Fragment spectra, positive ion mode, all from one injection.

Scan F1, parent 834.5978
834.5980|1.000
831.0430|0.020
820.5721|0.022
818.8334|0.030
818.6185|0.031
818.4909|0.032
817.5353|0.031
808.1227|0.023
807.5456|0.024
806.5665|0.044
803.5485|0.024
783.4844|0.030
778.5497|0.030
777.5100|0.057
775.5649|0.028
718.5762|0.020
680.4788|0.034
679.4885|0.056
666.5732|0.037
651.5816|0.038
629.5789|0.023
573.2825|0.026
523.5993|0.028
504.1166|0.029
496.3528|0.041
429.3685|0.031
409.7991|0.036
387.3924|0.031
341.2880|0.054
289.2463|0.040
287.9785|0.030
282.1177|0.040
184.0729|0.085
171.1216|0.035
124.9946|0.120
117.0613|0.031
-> phosphatidylcholine; PC 40:6; C48H84NO8P; [M+H]+. It comes off at 676 s.
Assigned peaks: 184.0729 = C5H15NO4P+ | 429.3685 = C29H49O2+ | 496.3528 = C28H51NO4P+ | 651.5816 = C41H80O3P+ | 679.4885 = C39H70NO6P+• | 680.4788 = C39H69O7P+• | 775.5649 = C46H80O7P+ (C2H5NO lost) | 803.5485 = C47H80O8P+ (CH5N lost) | 806.5665 = C46H81NO8P+ (C2H4 lost) | 834.5980 = precursor

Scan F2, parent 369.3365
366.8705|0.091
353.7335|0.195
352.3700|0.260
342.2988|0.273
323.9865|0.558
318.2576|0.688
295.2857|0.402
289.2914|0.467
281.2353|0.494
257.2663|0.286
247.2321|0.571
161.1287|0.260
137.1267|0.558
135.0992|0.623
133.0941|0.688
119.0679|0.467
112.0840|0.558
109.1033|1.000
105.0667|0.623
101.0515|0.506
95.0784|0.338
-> Unknown. It comes off at 677 s.

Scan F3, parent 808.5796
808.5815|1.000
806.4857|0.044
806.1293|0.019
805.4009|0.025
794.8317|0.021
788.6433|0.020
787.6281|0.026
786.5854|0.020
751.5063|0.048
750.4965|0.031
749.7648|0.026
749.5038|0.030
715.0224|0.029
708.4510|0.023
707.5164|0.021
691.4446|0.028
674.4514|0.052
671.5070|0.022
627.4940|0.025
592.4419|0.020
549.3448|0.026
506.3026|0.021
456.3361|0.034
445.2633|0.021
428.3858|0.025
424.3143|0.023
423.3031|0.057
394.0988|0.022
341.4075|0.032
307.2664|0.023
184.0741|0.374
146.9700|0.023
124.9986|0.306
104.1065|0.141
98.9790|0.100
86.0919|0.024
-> Composition C44H84NNaO8P+; not identified further. Class: Glycerophospholipids. This ion alone may not settle the call. Estimated probability 0.97. It comes off at 691 s.
Assigned peaks: 104.1065 = C5H14NO+ | 184.0741 = C12H10NO+ | 708.4510 = C37H68NNaO8P+ | 749.5038 = C41H75NaO8P+ (C3H9N lost) | 750.4965 = C40H74NNaO8P+ (C4H10 lost) | 751.5063 = C40H75NNaO8P+• | 808.5815 = precursor

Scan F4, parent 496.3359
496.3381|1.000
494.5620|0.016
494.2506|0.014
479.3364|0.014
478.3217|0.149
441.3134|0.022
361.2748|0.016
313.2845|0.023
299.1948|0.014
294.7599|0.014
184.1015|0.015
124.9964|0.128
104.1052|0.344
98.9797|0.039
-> Composition C24H51NO7P+; not identified further. Class: Glycerophospholipids. Estimated probability 0.98. It comes off at 613 s.
Assigned peaks: 104.1052 = C5H14NO+ | 299.1948 = C13H32O5P+ | 361.2748 = C23H37O3+ | 496.3381 = precursor

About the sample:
Organism or sample type: Homo sapiens
Mass spectrometer: micrOTOF-Q II
Study design: Metabolomics and lipidomics of cells infected with SARS-CoV-2 to find biomarkers of the inflammatory condition.
Method: HPLC-MS, micrOTOF-Q II
Project: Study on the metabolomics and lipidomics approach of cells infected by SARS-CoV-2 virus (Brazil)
